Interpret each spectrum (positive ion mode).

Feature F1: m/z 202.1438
156.1388 , 100 = C9H18NO+ (loss of CH2O2);
202.1444 , 93 = precursor;
86.0958 , 13 = C5H12N+;
157.1302 , 13;
87.0700 , 9;
132.1038 , 7;
193.0958 , 7;
82.0697 , 6;
128.1417 , 6;
158.0269 , 5;
178.9601 , 5;
192.9081 , 5;
188.0218 , 5;
86.0605 , 4 = C4H8NO+;
183.0629 , 4;
110.0864 , 4;
158.0802 , 4 = C7H12NO3+ (loss of C3H8);
190.0625 , 4;
133.0992 , 4;
138.1264 , 4;
114.0895 , 4;
115.9715 , 4;
169.0424 , 4;
154.0614 , 3;
158.1125 , 3;
156.9849 , 3
Call: Likely formula C10H19NO3 ([M+H]+, ion C10H20NO3+). Likely class: Carboxylic acids and derivatives. Estimated probability 0.93. RT = 32 s

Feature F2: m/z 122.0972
105.0711 , 100 = C8H9+ (loss of NH3);
122.0953 , 34 = precursor;
106.0732 , 17;
119.0232 , 8;
79.0573 , 7;
106.9192 , 5;
77.0376 , 4
Call: The ion is C8H12N+. Likely class: Benzene and substituted derivatives. Estimated probability 1.00. RT = 42 s

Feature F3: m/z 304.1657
287.1382 , 100 = C16H19N2O3+ (loss of NH3);
159.0901 , 65;
132.0833 , 52;
304.1627 , 46 = precursor;
144.0816 , 43 = C10H10N+;
205.0935 , 21;
160.0976 , 14 = C7H14NO3+;
142.0652 , 12 = C10H8N+;
288.1426 , 11;
187.1022 , 10;
117.0636 , 9;
121.8965 , 9;
281.1543 , 9;
98.9751 , 9;
128.0397 , 9;
201.0717 , 9;
288.1069 , 9;
159.0028 , 8;
279.9948 , 8;
197.1329 , 8 = C15H17+;
215.0389 , 8;
272.0878 , 8;
101.0964 , 8 = C6H13O+;
146.0621 , 8;
239.1015 , 8;
286.2877 , 8;
132.0493 , 7;
211.0990 , 7;
236.1338 , 7;
191.1019 , 7;
130.0636 , 7;
267.0480 , 7;
203.0677 , 6;
238.1075 , 6;
285.1435 , 6;
145.0296 , 6 = C9H5O2+
Call: Likely formula C16H21N3O3 ([M+H]+, ion C16H22N3O3+). Likely class: Carboxylic acids and derivatives. Estimated probability 0.94. RT = 130 s.
Ranked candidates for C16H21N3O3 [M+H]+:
- tryptophylvaline, CC(C)C(NC(=O)C(N)Cc1c[nH]c2ccccc12)C(=O)O: 14%
- 2-(2-aminopentanoylamino)-3-(1H-indol-3-yl)propanoic acid, CCCC(N)C(=O)NC(Cc1c[nH]c2ccccc12)C(=O)O: 6%
- CCCC(NC(=O)C(N)Cc1c[nH]c2ccccc12)C(=O)O (in silico): 3%
- something else: 77%

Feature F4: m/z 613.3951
383.3334 , 100 = C27H43O+;
401.3447 , 72 = C27H45O2+;
384.3373 , 35;
365.3201 , 33;
402.3419 , 28;
419.3510 , 27 = C27H47O3+;
559.3657 , 20 = C33H51O7+ (loss of 3 H2O);
215.1749 , 19;
257.2224 , 15;
255.2083 , 15;
141.0156 , 14;
81.0695 , 13 = C6H9+;
149.1353 , 13;
577.3770 , 13 = C33H53O8+ (loss of 2 H2O);
385.3381 , 12;
185.0302 , 12 = C4H9O8+;
216.1845 , 12;
219.1765 , 12;
355.2625 , 11;
79.0547 , 10 = C6H7+;
229.1975 , 10;
546.5366 , 10;
175.1484 , 10 = C13H19+;
256.2137 , 10;
417.3145 , 10 = C30H41O+;
203.1835 , 9;
271.1896 , 9 = C15H27O4+;
275.2236 , 9 = C15H31O4+;
592.1855 , 9;
595.3804 , 9 = C33H55O9+ (loss of H2O);
265.1187 , 9;
284.2427 , 8;
322.2734 , 8;
381.3066 , 8;
417.3489 , 8 = C31H45+;
184.0983 , 8
Call: The ion is C33H57O10+. Likely class: Steroids and steroid derivatives. Estimated probability 0.95. RT = 275 s.
Ranked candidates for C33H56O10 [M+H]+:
- cholestane-3,7,12,25-tetrol-3-glucuronide, CC(CCCC(C)(C)O)C1CCC2C3C(O)CC4CC(OC5OC(C(=O)O)C(O)C(O)C5O)CCC4(C)C3CC(O)C12C: 15%
- something else: 85%

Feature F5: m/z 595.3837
383.3303 , 100 = C27H43O+;
365.3171 , 40;
384.3359 , 40;
401.3422 , 15 = C27H45O2+;
275.2437 , 14;
201.1648 , 11 = C15H21+;
141.0201 , 10;
133.1029 , 9;
559.3619 , 9 = C33H51O7+ (loss of 2 H2O);
229.1937 , 8 = C17H25+;
189.1703 , 8;
355.3387 , 8 = C26H43+;
366.3350 , 8;
413.2404 , 8;
175.1514 , 8;
399.2467 , 8;
399.3296 , 8;
109.1010 , 7 = C8H13+;
271.2468 , 7;
595.3847 , 7 = precursor;
577.3847 , 7;
159.0275 , 6;
255.2164 , 6;
541.3456 , 6;
127.0691 , 6;
253.2421 , 6;
515.7037 , 6;
530.2698 , 6;
572.0145 , 6;
212.9290 , 6;
530.5931 , 6;
239.0335 , 5;
305.0252 , 5;
237.1668 , 5;
381.3175 , 5 = C27H41O+;
532.0164 , 5
Call: The ion is C33H55O9+. Likely class: Steroids and steroid derivatives. Estimated probability 0.93. RT = 288 s

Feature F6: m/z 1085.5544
423.3632 , 100 = C30H47O+;
145.0490 , 42 = C6H9O4+;
127.0367 , 33;
424.3628 , 32;
406.3525 , 27;
568.4150 , 27;
1085.5542 , 25 = precursor;
189.1653 , 22 = C14H21+;
743.4424 , 21;
163.0587 , 20;
405.3549 , 20;
257.2304 , 19;
217.1890 , 17;
205.1610 , 17;
581.3774 , 17;
269.2282 , 16 = C20H29+;
585.4100 , 14;
161.1318 , 13 = C12H17+;
229.1963 , 12 = C17H25+;
567.3965 , 11;
217.1638 , 11;
383.3333 , 11 = C27H43O+;
761.4128 , 11;
215.1812 , 10 = C16H23+;
254.2133 , 10;
325.1158 , 10;
173.1309 , 10;
425.3583 , 10;
820.5582 , 10;
145.0083 , 9;
668.0140 , 9;
219.1626 , 9;
230.1878 , 9;
335.2643 , 9;
421.2344 , 9 = C27H33O4+;
924.4918 , 9
Call: The ion is C54H85O22+. Estimated probability 0.94. RT = 290 s.
Ranked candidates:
- CC1=C(O)C(=O)CC(OC2CC(C)(C)CC3C4=CCC5C6(C)CCC(OC7OC(C(=O)O)C(O)C(O)C7OC7OC(CO)C(O)C(O)C7OC7OC(CO)C(O)C(O)C7O)C(C)(CO)C6CCC5(C)C4(C)CCC23C)O1 as [M+H]+: 33%
- CC1OC(OC2C(OC3C(OC4CCC5(C)C(CCC6(C)C5CC=C5C7CC(C)(C)CCC7(C(=O)OC7OC(CO)C(O)C(O)C7O)CCC56C)C4(C)C)OC(C(=O)O)C(O)C3O)OC(CO)C(O)C2O)C(O)C(O)C1O as [M+H-H2O]+: 8%
- CC1=C(O)C(=O)CC(OC23CCC(C)(C)CC2C2=CCC4C5(C)CCC(OC6OC(C(=O)O)C(O)C(O)C6OC6OC(CO)C(O)C(O)C6OC6OC(CO)C(O)C(O)C6O)C(C)(CO)C5CCC4(C)C2(C)CC3C)O1 as [M+H]+: 7%
- Aesculioside IIj, CC=C(C)C(=O)OC1C(OC(C)=O)C2(CO)C(O)CC3(C)C(=CCC4C5(C)CCC(OC6OC(C(=O)O)C(O)C(OC7OC(CO)C(O)C7O)C6OC6OC(CO)C(O)C(O)C6O)C(C)(C)C5CCC43C)C2CC1(C)C as [M+H]+: 5%
- Eryngiioside L, CC=C(C)C(=O)OC1C(OC(C)=O)C2(CO)C(O)CC3(C)C(=CCC4C5(C)CCC(OC6OC(C(=O)O)C(O)C(OC7OCC(O)C(O)C7O)C6OC6OC(CO)C(O)C(O)C6O)C(C)(C)C5CCC43C)C2CC1(C)C as [M+H]+: 4%
- something else: 43%

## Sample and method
Organism: Homo sapiens
Instrument: impact
Sample metadata: extract: ethanol-water (9:1); time: day 2; material: feces; clinical group: healthy; method: C18 reverse phase, ESI positive, Maxis Impact HD
Title: Malawi Legume Study
Repository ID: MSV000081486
